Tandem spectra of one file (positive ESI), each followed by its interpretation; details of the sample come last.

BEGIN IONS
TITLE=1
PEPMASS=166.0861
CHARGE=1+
120.0807 999 C8H10N+ (CH2O2 lost)
110.0712 74
107.0494 28
103.0541 154 C8H7+ (CH5NO2 lost)
93.0701 36
83.0603 23
79.0543 28
74.0238 30
56.0495 27
END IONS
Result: Likely formula C9H11NO2 ([M+H]+, ion C9H12NO2+). Estimated probability 0.99. Eluted at 587 s. CE 50.
Structure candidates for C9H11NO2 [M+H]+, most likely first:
- 37% Phenylalanine, NC(Cc1ccccc1)C(=O)O
- 63% not listed

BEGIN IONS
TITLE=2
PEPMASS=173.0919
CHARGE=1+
173.0920 43 C7H13N2O3+ (precursor)
116.0705 218 C5H10NO2+ (C2H3NO lost)
70.0650 999 C4H8N+
END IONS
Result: Glycyl-L-proline, NCC(=O)N1CCCC1C(=O)O or a close isomer (C7H12N2O3, [M+H]+). Class: Carboxylic acids and derivatives. Estimated probability 0.95. Eluted at 587 s. CE 50.
Structure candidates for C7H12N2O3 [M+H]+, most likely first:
- 95% Glycyl-L-proline, NCC(=O)N1CCCC1C(=O)O
- 5% not listed

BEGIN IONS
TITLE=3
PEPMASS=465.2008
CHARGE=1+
265.0829 212
173.1281 980 C8H17N2O2+
171.0759 288 C7H11N2O3+
150.0584 157 C5H12NO2S+
133.0311 174 C5H9O2S+
128.1068 277 C7H14NO+
110.0968 162 C7H12N+
104.0528 324 C4H10NS+
101.0711 371 C4H9N2O+
74.0600 470 C3H8NO+
74.0236 170 C2H4NO2+
72.0807 999 C4H10N+
70.0651 149 C4H8N+
70.0286 359 C3H4NO+
56.0494 361 C3H6N+
END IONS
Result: Likely formula C18H32N4O8S ([M+H]+, ion C18H33N4O8S+). Class: Carboxylic acids and derivatives. Estimated probability 0.99. Eluted at 588 s. CE 50.
Structure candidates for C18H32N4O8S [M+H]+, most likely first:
- 6% CSCCC(NC(=O)C(CC(=O)O)NC(=O)C(NC(=O)C(N)C(C)O)C(C)C)C(=O)O (in silico)
- 5% CSCCC(NC(=O)CC(NC(=O)C(NC(=O)C(N)C(C)O)C(C)C)C(=O)O)C(=O)O (in silico)
- 89% not listed

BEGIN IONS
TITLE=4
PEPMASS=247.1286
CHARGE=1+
130.0511 171
95.9807 125
84.0810 490 C5H10N+
84.0444 276 C4H6NO+
73.0840 151
72.0807 918 C4H10N+
70.0650 999 C4H8N+
56.0754 127
56.0497 144 C3H6N+
55.0543 289 C4H7+
END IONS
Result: Likely formula C10H18N2O5 ([M+H]+, ion C10H19N2O5+). Estimated probability 0.97. Eluted at 588 s. CE 50.
Structure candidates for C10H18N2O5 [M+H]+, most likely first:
- 30% Val-Glu, CC(C)C(N)C(=O)NC(CCC(=O)O)C(=O)O
- 7% gamma-glutamylvaline, CC(C)C(NC(=O)CCC(N)C(=O)O)C(=O)O
- 63% not listed

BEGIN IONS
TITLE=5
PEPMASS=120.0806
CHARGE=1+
120.0807 999 C8H10N+ (precursor)
105.0443 18
103.0541 514 C8H7+ (NH3 lost)
102.0548 49
95.0491 12
93.0698 88 C7H9+ (HCN lost)
91.0542 66 C7H7+ (CH3N lost)
84.0446 12
77.0385 30 C6H5+ (C2H5N lost)
74.0599 268
57.0333 19
56.0494 255 C3H6N+ (C5H4 lost)
42.0338 14
END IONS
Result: The ion is C8H10N+. Estimated probability 1.00. Eluted at 589 s. CE 50.

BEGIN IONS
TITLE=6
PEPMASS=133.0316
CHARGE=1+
133.0320 334 C5H9O2S+ (precursor)
105.0364 67 C4H9OS+ (CO lost)
87.0996 274
87.0262 955 C4H7S+ (CH2O2 lost)
86.0964 78
85.0284 72 C4H5O2+ (CH4S lost)
85.0107 86 C4H5S+ (CH4O2 lost)
77.0054 65 C2H5OS+ (C3H4O lost)
66.0685 43
61.0387 45
61.0105 999 C2H5S+ (C3H4O2 lost)
58.9950 126 C2H3S+ (C3H6O2 lost)
57.0336 155 C3H5O+ (C2H4OS lost)
53.0386 85 C4H5+ (CH4O2S lost)
44.9793 330 CHS+ (C4H8O2 lost)
END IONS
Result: The ion is C5H9O2S+. Estimated probability 1.00. Eluted at 589 s. CE 50.

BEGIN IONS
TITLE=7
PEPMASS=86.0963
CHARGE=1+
86.0963 999 C5H12N+ (precursor)
69.0698 215 C5H9+ (NH3 lost)
69.0334 26
68.0495 16
58.0652 31 C3H8N+ (C2H4 lost)
57.0572 42
44.0494 597 C2H6N+ (C3H6 lost)
43.0541 192 C3H7+ (C2H5N lost)
42.0337 30 C2H4N+ (C3H8 lost)
41.0385 200 C3H5+ (C2H7N lost)
END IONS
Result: The ion is C5H12N+. Possibly formed in the source. Estimated probability 1.00. Eluted at 590 s. CE 50.

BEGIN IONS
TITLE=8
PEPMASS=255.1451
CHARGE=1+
209.1397 39 C10H17N4O+ (CH2O2 lost)
164.1180 37 C9H14N3+ (C2H5NO3 lost)
156.0763 27 C6H10N3O2+ (C5H9NO lost)
110.0712 999 C5H8N3+
93.0447 86 C5H5N2+
83.0603 112 C4H7N2+
END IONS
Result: [M+H]+ of C11H18N4O3. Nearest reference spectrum histidyl-dl-valine, CC(C)C(NC(=O)C(N)Cc1cnc[nH]1)C(=O)O; the fit is partial, so an isomer is as likely. Eluted at 590 s. CE 50.

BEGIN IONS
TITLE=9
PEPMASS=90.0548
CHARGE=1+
90.0546 33 C3H8NO2+ (precursor)
44.0494 999 C2H6N+ (CH2O2 lost)
END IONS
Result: The ion is C3H8NO2+. Possibly formed in the source. Estimated probability 1.00. Eluted at 590 s. CE 50.

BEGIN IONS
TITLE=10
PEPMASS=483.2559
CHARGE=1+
483.2570 176 C21H35N6O7+ (precursor)
436.9698 96
238.1208 84
209.0924 548 C10H13N2O3+
181.0973 321 C9H13N2O2+
147.1133 172 C6H15N2O2+
137.9045 81
130.0857 94 C6H12NO2+
129.1024 213 C6H13N2O+
91.0725 78
84.0805 429 C5H10N+
84.0444 201 C4H6NO+
71.9527 89
70.0650 999 C4H8N+
END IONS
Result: Likely formula C21H34N6O7 ([M+H]+, ion C21H35N6O7+). Class: Polypeptides. Estimated probability 0.96. Eluted at 590 s. CE 50.
Structure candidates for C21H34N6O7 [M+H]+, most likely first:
- 21% CC(NC(=O)CNC(=O)C1CCCN1C(=O)C1CCC(=O)N1)C(=O)NC(CCCCN)C(=O)O (in silico)
- 79% not listed

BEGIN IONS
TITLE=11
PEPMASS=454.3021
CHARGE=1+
341.2199 45
244.1656 287 C11H22N3O3+
226.1548 41 C11H20N3O2+
211.1445 33
183.1491 128 C10H19N2O+
180.0771 29
147.1128 99 C6H15N2O2+
130.0862 62 C6H12NO2+
129.1019 85 C6H13N2O+
86.0965 71 C5H12N+
84.0807 139 C5H10N+
70.0650 999 C4H8N+
END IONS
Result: Likely formula C22H39N5O5 ([M+H]+, ion C22H40N5O5+). Class: Polypeptides. Estimated probability 0.99. Eluted at 591 s. CE 50.
Structure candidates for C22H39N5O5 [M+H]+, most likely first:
- 20% CCC(C)C(N)C(=O)N1CCCC1C(=O)N1CCCC1C(=O)NC(CCCCN)C(=O)O (in silico)
- 80% not listed

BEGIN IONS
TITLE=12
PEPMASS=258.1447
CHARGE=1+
258.1461 89 C11H20N3O4+ (precursor)
241.1186 269 C11H17N2O4+ (NH3 lost)
223.1077 218 C11H15N2O3+ (H2O + NH3 lost)
195.1127 186 C10H15N2O2+ (CH5NO2 lost)
167.0459 61
150.0903 29
139.0502 161 C6H7N2O2+
129.1021 175 C6H13N2O+
129.0661 20
112.0756 123 C6H10NO+
98.0966 24
97.0399 38
86.0968 22
84.0807 999 C5H10N+
84.0443 520 C4H6NO+
82.0654 26
70.0650 34
67.0541 80 C5H7+
END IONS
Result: Likely formula C11H19N3O4 ([M+H]+, ion C11H20N3O4+). Class: Carboxylic acids and derivatives. Estimated probability 0.72. Eluted at 591 s. CE 50.

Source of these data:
Organism or sample type: Escherichia coli
Mass spectrometer: Thermo Orbitrap Exploris 240
Strain: clinical isolate
Dose: 4x MIC
Time: 0 h
Material: culture supernatant
Dataset: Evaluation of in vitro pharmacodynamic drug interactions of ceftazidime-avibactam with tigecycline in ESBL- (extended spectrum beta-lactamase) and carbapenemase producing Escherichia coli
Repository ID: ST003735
